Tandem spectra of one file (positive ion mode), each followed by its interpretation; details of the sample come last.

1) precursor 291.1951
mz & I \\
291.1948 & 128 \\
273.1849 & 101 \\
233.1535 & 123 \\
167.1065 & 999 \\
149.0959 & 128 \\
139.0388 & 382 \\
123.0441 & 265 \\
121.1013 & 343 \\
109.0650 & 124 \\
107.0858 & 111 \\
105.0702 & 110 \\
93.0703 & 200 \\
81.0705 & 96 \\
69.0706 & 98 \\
The ion is C18H27O3+. Energy setting: 27.5.
Peak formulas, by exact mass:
- 69.0706: C5H9+
- 81.0705: C6H9+
- 93.0703: C7H9+
- 105.0702: C8H9+
- 107.0858: C8H11+
- 109.0650: C7H9O+
- 121.1013: C9H13+
- 123.0441: C7H7O2+
- 139.0388: C7H7O3+
- 149.0959: C10H13O+
- 167.1065: C10H15O2+
- 233.1535: C15H21O2+ loss of C3H6O
- 273.1849: C18H25O2+ loss of H2O
- 291.1948: C18H27O3+ precursor

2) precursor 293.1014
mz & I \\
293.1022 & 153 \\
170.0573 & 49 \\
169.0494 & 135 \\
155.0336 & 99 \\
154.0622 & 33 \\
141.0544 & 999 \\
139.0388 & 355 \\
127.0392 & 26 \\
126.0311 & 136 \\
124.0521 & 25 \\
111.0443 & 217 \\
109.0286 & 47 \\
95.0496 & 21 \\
Likely formula C15H16O6 ([M+H]+, ion C15H17O6+). Energy setting: 27.5.
Peak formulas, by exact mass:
- 109.0286: C6H5O2+
- 111.0443: C6H7O2+
- 126.0311: C6H6O3+•
- 139.0388: C7H7O3+
- 141.0544: C7H9O3+
- 155.0336: C7H7O4+
- 169.0494: C8H9O4+
- 293.1022: C15H17O6+ precursor

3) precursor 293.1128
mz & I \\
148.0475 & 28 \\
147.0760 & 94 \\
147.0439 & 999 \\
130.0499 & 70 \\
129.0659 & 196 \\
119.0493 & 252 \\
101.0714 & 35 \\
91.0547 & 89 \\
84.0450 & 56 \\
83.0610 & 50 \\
Likely formula C14H16N2O5 ([M+H]+, ion C14H17N2O5+). Energy setting: 27.5.
Ranked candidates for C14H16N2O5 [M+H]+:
- NC(=O)CCC(NC(=O)C=Cc1ccc(O)cc1)C(=O)O (in silico): 12%
- none of these: 88%
Peak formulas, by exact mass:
- 83.0610: C4H7N2+
- 84.0450: C4H6NO+
- 91.0547: C7H7+
- 119.0493: C8H7O+
- 129.0659: C5H9N2O2+
- 130.0499: C5H8NO3+
- 147.0439: C9H7O2+
- 147.0760: C5H11N2O3+

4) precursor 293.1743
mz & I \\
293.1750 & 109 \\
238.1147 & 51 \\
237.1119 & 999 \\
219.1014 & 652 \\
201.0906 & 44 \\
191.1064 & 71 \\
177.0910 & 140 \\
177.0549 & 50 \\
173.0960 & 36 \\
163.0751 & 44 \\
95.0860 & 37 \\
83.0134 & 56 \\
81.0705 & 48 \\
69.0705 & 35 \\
Likely formula C17H24O4 ([M+H]+, ion C17H25O4+). Energy setting: 27.5.
Peak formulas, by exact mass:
- 81.0705: C6H9+
- 83.0134: C4H3O2+
- 163.0751: C10H11O2+
- 177.0549: C10H9O3+
- 177.0910: C11H13O2+
- 191.1064: C12H15O2+
- 219.1014: C13H15O3+ loss of C4H10O
- 237.1119: C13H17O4+ loss of C4H8
- 293.1750: C17H25O4+ precursor

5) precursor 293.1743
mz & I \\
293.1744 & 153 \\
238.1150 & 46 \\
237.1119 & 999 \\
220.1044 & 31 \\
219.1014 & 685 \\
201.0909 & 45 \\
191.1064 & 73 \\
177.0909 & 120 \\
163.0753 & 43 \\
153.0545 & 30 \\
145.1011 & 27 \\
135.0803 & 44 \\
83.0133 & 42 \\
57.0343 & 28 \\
The ion is C17H25O4+. Energy setting: 27.5.
Peak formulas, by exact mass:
- 83.0133: C4H3O2+
- 135.0803: C9H11O+
- 163.0753: C10H11O2+
- 177.0909: C11H13O2+
- 191.1064: C12H15O2+
- 219.1014: C13H15O3+ loss of C4H10O
- 237.1119: C13H17O4+ loss of C4H8
- 293.1744: C17H25O4+ precursor

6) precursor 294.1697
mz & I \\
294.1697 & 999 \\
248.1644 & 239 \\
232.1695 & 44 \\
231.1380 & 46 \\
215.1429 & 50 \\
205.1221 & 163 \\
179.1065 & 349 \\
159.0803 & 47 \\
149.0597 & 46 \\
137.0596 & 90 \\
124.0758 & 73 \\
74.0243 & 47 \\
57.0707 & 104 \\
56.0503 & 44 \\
The ion is C16H24NO4+. Energy setting: 27.5.
Peak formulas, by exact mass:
- 56.0503: C3H6N+
- 57.0707: C4H9+
- 74.0243: C2H4NO2+
- 124.0758: C7H10NO+
- 137.0596: C8H9O2+
- 149.0597: C9H9O2+
- 159.0803: C11H11O+
- 179.1065: C11H15O2+
- 205.1221: C13H17O2+ loss of C3H7NO2
- 215.1429: C15H19O+ loss of CH5NO3
- 231.1380: C15H19O2+ loss of CH5NO2
- 232.1695: C15H22NO+ loss of CH2O3
- 248.1644: C15H22NO2+ loss of CH2O2
- 294.1697: C16H24NO4+ precursor

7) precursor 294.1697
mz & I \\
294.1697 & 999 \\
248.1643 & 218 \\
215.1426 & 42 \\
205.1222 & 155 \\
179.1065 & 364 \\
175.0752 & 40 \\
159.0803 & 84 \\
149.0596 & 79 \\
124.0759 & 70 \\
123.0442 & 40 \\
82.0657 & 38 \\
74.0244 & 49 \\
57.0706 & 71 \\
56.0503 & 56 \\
The ion is C16H24NO4+. Energy setting: 27.5.
Peak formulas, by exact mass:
- 56.0503: C3H6N+
- 57.0706: C4H9+
- 74.0244: C2H4NO2+
- 82.0657: C5H8N+
- 123.0442: C7H7O2+
- 124.0759: C7H10NO+
- 149.0596: C9H9O2+
- 159.0803: C11H11O+
- 175.0752: C11H11O2+
- 179.1065: C11H15O2+
- 205.1222: C13H17O2+ loss of C3H7NO2
- 215.1426: C15H19O+ loss of CH5NO3
- 248.1643: C15H22NO2+ loss of CH2O2
- 294.1697: C16H24NO4+ precursor

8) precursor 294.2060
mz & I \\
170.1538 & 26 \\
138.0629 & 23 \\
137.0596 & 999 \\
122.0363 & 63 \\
The ion is C17H28NO3+. Energy setting: 27.5.
Peak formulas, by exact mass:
- 137.0596: C8H9O2+

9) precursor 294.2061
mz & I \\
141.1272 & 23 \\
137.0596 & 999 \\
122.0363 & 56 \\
The ion is C17H28NO3+. Class: Phenols. Energy setting: 27.5.
Peak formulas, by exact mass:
- 137.0596: C8H9O2+

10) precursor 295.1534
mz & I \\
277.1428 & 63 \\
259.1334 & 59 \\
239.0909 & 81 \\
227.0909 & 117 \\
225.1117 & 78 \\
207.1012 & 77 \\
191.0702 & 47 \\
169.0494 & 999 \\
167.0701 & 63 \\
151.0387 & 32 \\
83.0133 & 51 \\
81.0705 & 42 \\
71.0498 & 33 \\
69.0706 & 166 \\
Likely formula C16H22O5 ([M+H]+, ion C16H23O5+). Energy setting: 27.5.
Peak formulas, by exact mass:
- 69.0706: C5H9+
- 81.0705: C6H9+
- 83.0133: C4H3O2+
- 167.0701: C9H11O3+
- 169.0494: C8H9O4+
- 191.0702: C11H11O3+
- 207.1012: C12H15O3+ loss of C4H8O2
- 225.1117: C12H17O4+ loss of C4H6O
- 227.0909: C11H15O5+ loss of C5H8
- 239.0909: C12H15O5+ loss of C4H8
- 259.1334: C16H19O3+ loss of 2 H2O
- 277.1428: C16H21O4+ loss of H2O

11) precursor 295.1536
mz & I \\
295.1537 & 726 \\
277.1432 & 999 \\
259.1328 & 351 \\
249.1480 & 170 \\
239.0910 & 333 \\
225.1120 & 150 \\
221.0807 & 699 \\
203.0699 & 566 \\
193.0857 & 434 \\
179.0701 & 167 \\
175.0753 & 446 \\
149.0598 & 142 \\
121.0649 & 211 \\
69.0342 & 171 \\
Likely formula C16H22O5 ([M+H]+, ion C16H23O5+). Energy setting: 27.5.
Peak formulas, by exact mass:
- 69.0342: C4H5O+
- 121.0649: C8H9O+
- 149.0598: C9H9O2+
- 175.0753: C11H11O2+
- 179.0701: C10H11O3+
- 193.0857: C11H13O3+
- 221.0807: C12H13O4+ loss of C4H10O
- 225.1120: C12H17O4+ loss of C4H6O
- 239.0910: C12H15O5+ loss of C4H8
- 249.1480: C15H21O3+ loss of CH2O2
- 259.1328: C16H19O3+ loss of 2 H2O
- 277.1432: C16H21O4+ loss of H2O
- 295.1537: C16H23O5+ precursor

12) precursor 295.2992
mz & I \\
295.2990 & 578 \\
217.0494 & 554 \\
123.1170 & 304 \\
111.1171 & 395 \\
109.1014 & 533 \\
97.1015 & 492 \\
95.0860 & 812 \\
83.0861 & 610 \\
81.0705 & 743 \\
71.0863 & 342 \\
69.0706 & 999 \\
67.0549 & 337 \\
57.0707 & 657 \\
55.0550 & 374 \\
The ion is C20H39O+. Energy setting: 27.5.
Peak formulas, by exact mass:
- 55.0550: C4H7+
- 57.0707: C4H9+
- 67.0549: C5H7+
- 69.0706: C5H9+
- 71.0863: C5H11+
- 81.0705: C6H9+
- 83.0861: C6H11+
- 95.0860: C7H11+
- 97.1015: C7H13+
- 109.1014: C8H13+
- 111.1171: C8H15+
- 123.1170: C9H15+
- 295.2990: C20H39O+ precursor

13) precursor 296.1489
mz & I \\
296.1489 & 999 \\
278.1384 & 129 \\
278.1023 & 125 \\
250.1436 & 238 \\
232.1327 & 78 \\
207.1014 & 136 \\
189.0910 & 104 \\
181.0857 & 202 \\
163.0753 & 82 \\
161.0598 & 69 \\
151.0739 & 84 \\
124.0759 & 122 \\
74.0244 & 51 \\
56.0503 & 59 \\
The ion is C15H22NO5+. Energy setting: 27.5.
Peak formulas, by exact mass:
- 56.0503: C3H6N+
- 74.0244: C2H4NO2+
- 124.0759: C7H10NO+
- 161.0598: C10H9O2+
- 163.0753: C10H11O2+
- 181.0857: C10H13O3+
- 189.0910: C12H13O2+
- 207.1014: C12H15O3+ loss of C3H7NO2
- 232.1327: C14H18NO2+ loss of CH2O2 + H2O
- 250.1436: C14H20NO3+ loss of CH2O2
- 278.1384: C15H20NO4+ loss of H2O
- 296.1489: C15H22NO5+ precursor

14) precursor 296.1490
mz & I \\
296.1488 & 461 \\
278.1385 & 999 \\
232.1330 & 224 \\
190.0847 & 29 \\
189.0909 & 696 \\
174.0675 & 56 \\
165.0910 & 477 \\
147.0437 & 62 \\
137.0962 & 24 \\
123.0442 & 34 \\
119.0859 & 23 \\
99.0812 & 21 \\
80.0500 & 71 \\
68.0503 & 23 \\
Likely formula C15H21NO5 ([M+H]+, ion C15H22NO5+). Energy setting: 27.5.
Peak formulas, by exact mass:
- 80.0500: C5H6N+
- 147.0437: C9H7O2+
- 165.0910: C10H13O2+
- 189.0909: C12H13O2+
- 232.1330: C14H18NO2+ loss of CH2O2 + H2O
- 278.1385: C15H20NO4+ loss of H2O
- 296.1488: C15H22NO5+ precursor

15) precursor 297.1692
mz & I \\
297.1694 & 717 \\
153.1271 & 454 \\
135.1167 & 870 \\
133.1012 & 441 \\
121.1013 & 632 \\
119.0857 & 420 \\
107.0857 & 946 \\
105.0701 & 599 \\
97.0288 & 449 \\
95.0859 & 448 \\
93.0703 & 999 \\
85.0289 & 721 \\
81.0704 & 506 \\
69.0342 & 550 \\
The ion is C16H25O5+. Energy setting: 27.5.
Peak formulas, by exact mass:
- 69.0342: C4H5O+
- 81.0704: C6H9+
- 85.0289: C4H5O2+
- 93.0703: C7H9+
- 95.0859: C7H11+
- 97.0288: C5H5O2+
- 105.0701: C8H9+
- 107.0857: C8H11+
- 119.0857: C9H11+
- 121.1013: C9H13+
- 133.1012: C10H13+
- 135.1167: C10H15+
- 153.1271: C10H17O+
- 297.1694: C16H25O5+ precursor

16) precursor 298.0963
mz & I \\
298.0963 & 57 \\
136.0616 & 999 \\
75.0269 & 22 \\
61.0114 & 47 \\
C11H15N5O3S, seen as [M+H]+. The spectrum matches 5'-methylthioadenosine, CSCC1OC(n2cnc3c(N)ncnc32)C(O)C1O (MSI level 2). Energy setting: 27.5.
Peak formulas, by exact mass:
- 61.0114: C2H5S+
- 75.0269: C3H7S+
- 136.0616: C5H6N5+ protonated adenine
- 298.0963: C11H16N5O3S+ precursor

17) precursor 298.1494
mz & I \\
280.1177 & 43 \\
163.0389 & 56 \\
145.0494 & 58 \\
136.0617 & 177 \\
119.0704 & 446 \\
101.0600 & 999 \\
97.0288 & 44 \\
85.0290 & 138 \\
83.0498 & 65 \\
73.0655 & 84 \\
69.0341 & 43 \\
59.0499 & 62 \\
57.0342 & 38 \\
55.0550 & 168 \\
Likely formula C11H20O8 ([M+NH4]+, ion C11H24NO8+). Energy setting: 27.5.
Peak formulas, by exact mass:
- 55.0550: C4H7+
- 59.0499: C3H7O+
- 69.0341: C4H5O+
- 73.0655: C4H9O+
- 83.0498: C5H7O+
- 85.0290: C4H5O2+
- 97.0288: C5H5O2+
- 101.0600: C5H9O2+
- 119.0704: C5H11O3+
- 145.0494: C6H9O4+
- 163.0389: C9H7O3+

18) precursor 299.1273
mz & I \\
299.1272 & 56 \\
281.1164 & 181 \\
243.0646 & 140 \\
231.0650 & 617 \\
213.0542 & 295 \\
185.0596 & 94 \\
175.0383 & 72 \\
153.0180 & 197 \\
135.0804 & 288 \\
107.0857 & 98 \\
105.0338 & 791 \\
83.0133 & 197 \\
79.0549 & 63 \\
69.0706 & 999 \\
The ion is C18H19O4+. Energy setting: 27.5.
Peak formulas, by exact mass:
- 69.0706: C5H9+
- 79.0549: C6H7+
- 83.0133: C4H3O2+
- 105.0338: C7H5O+
- 107.0857: C8H11+
- 135.0804: C9H11O+
- 153.0180: C7H5O4+
- 175.0383: C10H7O3+
- 185.0596: C12H9O2+
- 213.0542: C13H9O3+ loss of C5H10O
- 231.0650: C13H11O4+ loss of C5H8
- 243.0646: C14H11O4+ loss of C4H8
- 281.1164: C18H17O3+ loss of H2O
- 299.1272: C18H19O4+ precursor

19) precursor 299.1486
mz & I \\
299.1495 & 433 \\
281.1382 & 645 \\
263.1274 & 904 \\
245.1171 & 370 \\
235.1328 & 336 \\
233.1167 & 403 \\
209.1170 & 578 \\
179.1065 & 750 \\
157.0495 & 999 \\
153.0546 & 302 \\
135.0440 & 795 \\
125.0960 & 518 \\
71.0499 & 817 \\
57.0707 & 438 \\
The ion is C15H23O6+. Energy setting: 27.5.
Peak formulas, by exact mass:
- 57.0707: C4H9+
- 71.0499: C4H7O+
- 125.0960: C8H13O+
- 135.0440: C8H7O2+
- 153.0546: C8H9O3+
- 157.0495: C7H9O4+
- 179.1065: C11H15O2+
- 209.1170: C12H17O3+ loss of C3H6O3
- 233.1167: C14H17O3+ loss of CH6O3
- 235.1328: C14H19O3+ loss of CH2O2 + H2O
- 245.1171: C15H17O3+ loss of 3 H2O
- 263.1274: C15H19O4+ loss of 2 H2O
- 281.1382: C15H21O5+ loss of H2O
- 299.1495: C15H23O6+ precursor

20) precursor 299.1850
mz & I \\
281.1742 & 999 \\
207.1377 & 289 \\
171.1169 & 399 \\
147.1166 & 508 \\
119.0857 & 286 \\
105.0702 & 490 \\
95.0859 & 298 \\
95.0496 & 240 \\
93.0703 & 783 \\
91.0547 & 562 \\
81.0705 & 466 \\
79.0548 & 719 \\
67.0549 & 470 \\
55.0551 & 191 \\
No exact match. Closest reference: 1,5,9-trihydroxy-5,7,7-trimethyl-4,5a,6,8,8a,9-hexahydro-1H-azuleno[5,6-c]furan-3-one, CC1(C)CC2C(O)C3=C(CC(C)(O)C2C1)C(=O)OC3O ([M+H]+ 283.1540), shifted by +16.0313 (+CH4). That gives C16H26O5 ([M+H]+). The formula is firmer than the structure. Energy setting: 27.5.
Peak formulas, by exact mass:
- 55.0551: C4H7+
- 67.0549: C5H7+
- 79.0548: C6H7+
- 81.0705: C6H9+
- 91.0547: C7H7+
- 93.0703: C7H9+
- 95.0496: C6H7O+
- 95.0859: C7H11+
- 105.0702: C8H9+
- 119.0857: C9H11+
- 147.1166: C11H15+

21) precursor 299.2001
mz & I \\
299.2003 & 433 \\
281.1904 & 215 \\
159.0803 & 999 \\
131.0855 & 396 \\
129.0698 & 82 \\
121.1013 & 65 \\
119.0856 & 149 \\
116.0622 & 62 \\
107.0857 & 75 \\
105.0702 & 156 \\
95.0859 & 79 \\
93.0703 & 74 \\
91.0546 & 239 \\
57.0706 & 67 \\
The ion is C20H27O2+. Energy setting: 27.5.
Peak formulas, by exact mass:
- 57.0706: C4H9+
- 91.0546: C7H7+
- 93.0703: C7H9+
- 95.0859: C7H11+
- 105.0702: C8H9+
- 107.0857: C8H11+
- 119.0856: C9H11+
- 121.1013: C9H13+
- 129.0698: C10H9+
- 131.0855: C10H11+
- 159.0803: C11H11O+
- 281.1904: C20H25O+ loss of H2O
- 299.2003: C20H27O2+ precursor

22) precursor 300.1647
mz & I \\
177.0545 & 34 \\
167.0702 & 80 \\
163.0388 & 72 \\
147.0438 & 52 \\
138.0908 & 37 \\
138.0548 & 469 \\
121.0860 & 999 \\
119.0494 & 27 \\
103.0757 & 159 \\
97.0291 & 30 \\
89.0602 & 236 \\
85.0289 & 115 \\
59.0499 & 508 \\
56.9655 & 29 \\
The ion is C11H26NO8+. Energy setting: 27.5.
Peak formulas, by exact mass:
- 59.0499: C3H7O+
- 85.0289: C4H5O2+
- 89.0602: C4H9O2+
- 103.0757: C5H11O2+
- 121.0860: C5H13O3+
- 147.0438: C9H7O2+
- 163.0388: C9H7O3+
- 167.0702: C9H11O3+

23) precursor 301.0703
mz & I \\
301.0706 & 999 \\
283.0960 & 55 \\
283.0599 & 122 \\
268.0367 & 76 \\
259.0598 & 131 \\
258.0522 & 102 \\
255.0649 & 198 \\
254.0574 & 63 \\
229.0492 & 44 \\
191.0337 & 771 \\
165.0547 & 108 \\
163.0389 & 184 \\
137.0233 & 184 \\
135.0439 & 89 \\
The ion is C16H13O6+. Energy setting: 27.5.
Peak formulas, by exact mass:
- 135.0439: C8H7O2+
- 137.0233: C7H5O3+
- 163.0389: C9H7O3+
- 165.0547: C9H9O3+
- 191.0337: C10H7O4+
- 229.0492: C13H9O4+ loss of C3H4O2
- 255.0649: C15H11O4+ loss of CH2O2
- 258.0522: C14H10O5+•
- 259.0598: C14H11O5+ loss of C2H2O
- 283.0599: C16H11O5+ loss of H2O
- 301.0706: C16H13O6+ precursor

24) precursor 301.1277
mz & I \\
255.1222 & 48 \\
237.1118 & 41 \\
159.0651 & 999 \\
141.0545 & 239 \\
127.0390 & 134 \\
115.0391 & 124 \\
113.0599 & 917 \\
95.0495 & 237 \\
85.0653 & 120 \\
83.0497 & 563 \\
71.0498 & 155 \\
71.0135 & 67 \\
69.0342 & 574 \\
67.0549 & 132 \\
Likely formula C14H20O7 ([M+H]+, ion C14H21O7+). Energy setting: 27.5.
Peak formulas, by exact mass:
- 67.0549: C5H7+
- 69.0342: C4H5O+
- 71.0135: C3H3O2+
- 71.0498: C4H7O+
- 83.0497: C5H7O+
- 85.0653: C5H9O+
- 95.0495: C6H7O+
- 113.0599: C6H9O2+
- 115.0391: C5H7O3+
- 127.0390: C6H7O3+
- 141.0545: C7H9O3+
- 159.0651: C7H11O4+
- 237.1118: C13H17O4+ loss of CH2O2 + H2O
- 255.1222: C13H19O5+ loss of CH2O2

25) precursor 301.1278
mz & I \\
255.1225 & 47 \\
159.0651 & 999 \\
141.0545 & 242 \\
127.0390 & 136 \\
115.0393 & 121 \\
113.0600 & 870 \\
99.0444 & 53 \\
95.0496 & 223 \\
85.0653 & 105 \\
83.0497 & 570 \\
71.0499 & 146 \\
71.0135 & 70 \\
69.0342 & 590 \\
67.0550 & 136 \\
Likely formula C14H20O7 ([M+H]+, ion C14H21O7+). Energy setting: 27.5.
Peak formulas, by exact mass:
- 67.0550: C5H7+
- 69.0342: C4H5O+
- 71.0135: C3H3O2+
- 71.0499: C4H7O+
- 83.0497: C5H7O+
- 85.0653: C5H9O+
- 95.0496: C6H7O+
- 99.0444: C5H7O2+
- 113.0600: C6H9O2+
- 115.0393: C5H7O3+
- 127.0390: C6H7O3+
- 141.0545: C7H9O3+
- 159.0651: C7H11O4+
- 255.1225: C13H19O5+ loss of CH2O2

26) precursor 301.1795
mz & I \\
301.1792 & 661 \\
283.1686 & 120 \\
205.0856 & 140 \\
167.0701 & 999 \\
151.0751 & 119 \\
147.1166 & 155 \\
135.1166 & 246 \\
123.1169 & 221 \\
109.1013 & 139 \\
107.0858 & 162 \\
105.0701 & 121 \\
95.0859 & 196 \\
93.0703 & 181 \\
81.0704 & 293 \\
The ion is C19H25O3+. Energy setting: 27.5.
Peak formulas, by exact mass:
- 81.0704: C6H9+
- 93.0703: C7H9+
- 95.0859: C7H11+
- 105.0701: C8H9+
- 107.0858: C8H11+
- 109.1013: C8H13+
- 123.1169: C9H15+
- 135.1166: C10H15+
- 147.1166: C11H15+
- 151.0751: C9H11O2+
- 167.0701: C9H11O3+
- 205.0856: C12H13O3+ loss of C7H12
- 283.1686: C19H23O2+ loss of H2O
- 301.1792: C19H25O3+ precursor

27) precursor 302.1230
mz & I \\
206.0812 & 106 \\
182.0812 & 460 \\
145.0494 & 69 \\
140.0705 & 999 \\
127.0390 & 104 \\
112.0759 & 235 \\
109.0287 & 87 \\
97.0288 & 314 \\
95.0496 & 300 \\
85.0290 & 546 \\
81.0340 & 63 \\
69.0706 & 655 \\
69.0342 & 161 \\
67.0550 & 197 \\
The ion is C13H20NO7+. Energy setting: 27.5.
Peak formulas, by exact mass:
- 67.0550: C5H7+
- 69.0342: C4H5O+
- 69.0706: C5H9+
- 81.0340: C5H5O+
- 85.0290: C4H5O2+
- 95.0496: C6H7O+
- 97.0288: C5H5O2+
- 109.0287: C6H5O2+
- 112.0759: C6H10NO+
- 127.0390: C6H7O3+
- 140.0705: C7H10NO2+
- 145.0494: C6H9O4+
- 182.0812: C9H12NO3+
- 206.0812: C11H12NO3+ loss of C2H8O4

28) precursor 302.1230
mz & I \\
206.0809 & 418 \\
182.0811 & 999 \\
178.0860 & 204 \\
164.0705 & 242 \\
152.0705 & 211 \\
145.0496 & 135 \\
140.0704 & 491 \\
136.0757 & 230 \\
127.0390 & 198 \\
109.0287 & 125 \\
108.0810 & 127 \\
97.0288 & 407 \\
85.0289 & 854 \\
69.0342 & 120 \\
The ion is C13H20NO7+. Energy setting: 27.5.
Peak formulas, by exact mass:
- 69.0342: C4H5O+
- 85.0289: C4H5O2+
- 97.0288: C5H5O2+
- 108.0810: C7H10N+
- 109.0287: C6H5O2+
- 127.0390: C6H7O3+
- 136.0757: C8H10NO+
- 140.0704: C7H10NO2+
- 145.0496: C6H9O4+
- 152.0705: C8H10NO2+
- 164.0705: C9H10NO2+
- 178.0860: C10H12NO2+
- 182.0811: C9H12NO3+
- 206.0809: C11H12NO3+ loss of C2H8O4

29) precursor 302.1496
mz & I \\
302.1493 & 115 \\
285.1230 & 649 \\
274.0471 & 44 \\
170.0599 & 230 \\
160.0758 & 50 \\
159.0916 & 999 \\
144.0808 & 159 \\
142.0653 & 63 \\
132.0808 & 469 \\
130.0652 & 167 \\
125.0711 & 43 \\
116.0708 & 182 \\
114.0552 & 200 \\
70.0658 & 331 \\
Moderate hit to trp-pro, NC(Cc1c[nH]c2ccccc12)C(=O)N1CCCC1C(=O)O; C16H19N3O3 as [M+H]+. The formula is firmer than the structure. Energy setting: 27.5.
Peak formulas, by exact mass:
- 132.0808: C9H10N+
- 144.0808: C10H10N+
- 159.0916: C10H11N2+
- 170.0599: C11H8NO+
- 285.1230: C16H17N2O3+ loss of NH3
- 302.1493: C16H20N3O3+ precursor

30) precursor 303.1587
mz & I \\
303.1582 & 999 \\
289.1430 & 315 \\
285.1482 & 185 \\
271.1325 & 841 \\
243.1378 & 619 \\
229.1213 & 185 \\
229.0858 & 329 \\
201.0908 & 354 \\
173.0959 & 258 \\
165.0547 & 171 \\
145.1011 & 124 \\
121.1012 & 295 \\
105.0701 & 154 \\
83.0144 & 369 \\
The ion is C18H23O4+. Energy setting: 27.5.
Peak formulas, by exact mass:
- 105.0701: C8H9+
- 121.1012: C9H13+
- 145.1011: C11H13+
- 165.0547: C9H9O3+
- 173.0959: C12H13O+
- 201.0908: C13H13O2+
- 229.0858: C14H13O3+ loss of C4H10O
- 243.1378: C16H19O2+ loss of C2H4O2
- 271.1325: C17H19O3+ loss of CH4O
- 285.1482: C18H21O3+ loss of H2O
- 289.1430: C17H21O4+ loss of CH2
- 303.1582: C18H23O4+ precursor

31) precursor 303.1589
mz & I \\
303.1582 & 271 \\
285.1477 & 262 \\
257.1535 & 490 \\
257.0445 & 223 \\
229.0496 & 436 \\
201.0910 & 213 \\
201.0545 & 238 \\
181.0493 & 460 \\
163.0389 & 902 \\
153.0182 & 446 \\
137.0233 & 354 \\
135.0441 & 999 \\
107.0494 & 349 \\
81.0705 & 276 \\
The ion is C18H23O4+. Energy setting: 27.5.
Peak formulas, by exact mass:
- 81.0705: C6H9+
- 107.0494: C7H7O+
- 135.0441: C8H7O2+
- 137.0233: C7H5O3+
- 153.0182: C7H5O4+
- 163.0389: C9H7O3+
- 181.0493: C9H9O4+
- 201.0545: C12H9O3+
- 201.0910: C13H13O2+
- 257.1535: C17H21O2+ loss of CH2O2
- 285.1477: C18H21O3+ loss of H2O
- 303.1582: C18H23O4+ precursor

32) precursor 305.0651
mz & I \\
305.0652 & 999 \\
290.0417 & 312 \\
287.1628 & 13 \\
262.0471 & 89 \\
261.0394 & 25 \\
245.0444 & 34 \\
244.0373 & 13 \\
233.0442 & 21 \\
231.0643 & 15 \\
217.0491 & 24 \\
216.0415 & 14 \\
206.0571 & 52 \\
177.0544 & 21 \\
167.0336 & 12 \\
Likely formula C15H12O7 ([M+H]+, ion C15H13O7+). Class: Benzopyrans. Energy setting: 27.5.
Peak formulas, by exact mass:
- 177.0544: C10H9O3+
- 206.0571: C11H10O4+•
- 217.0491: C12H9O4+ loss of C3H4O3
- 233.0442: C12H9O5+ loss of C3H4O2
- 245.0444: C13H9O5+ loss of C2H4O2
- 261.0394: C13H9O6+ loss of C2H4O
- 262.0471: C13H10O6+•
- 290.0417: C14H10O7+•
- 305.0652: C15H13O7+ precursor

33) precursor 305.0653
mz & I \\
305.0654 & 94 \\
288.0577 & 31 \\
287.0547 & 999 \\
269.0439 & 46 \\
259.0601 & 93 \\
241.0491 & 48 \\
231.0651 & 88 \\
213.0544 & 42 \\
Likely formula C15H12O7 ([M+H]+, ion C15H13O7+). Energy setting: 27.5.
Ranked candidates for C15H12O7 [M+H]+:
- Taxifolin, O=C1c2c(O)cc(O)cc2OC(c2ccc(O)c(O)c2)C1O: 11%
- none of these: 89%
Peak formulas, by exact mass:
- 213.0544: C13H9O3+ loss of C2H4O4
- 231.0651: C13H11O4+ loss of C2H2O3
- 241.0491: C14H9O4+ loss of CH2O2 + H2O
- 259.0601: C14H11O5+ loss of CH2O2
- 269.0439: C15H9O5+ loss of 2 H2O
- 287.0547: C15H11O6+ loss of H2O
- 305.0654: C15H13O7+ precursor

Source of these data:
Study organism: Hypericum longistylum
Acquired on: Q Exactive
Dataset: Reference metabolome of Hypericum longistylum, several tissues, redundant spectra removed
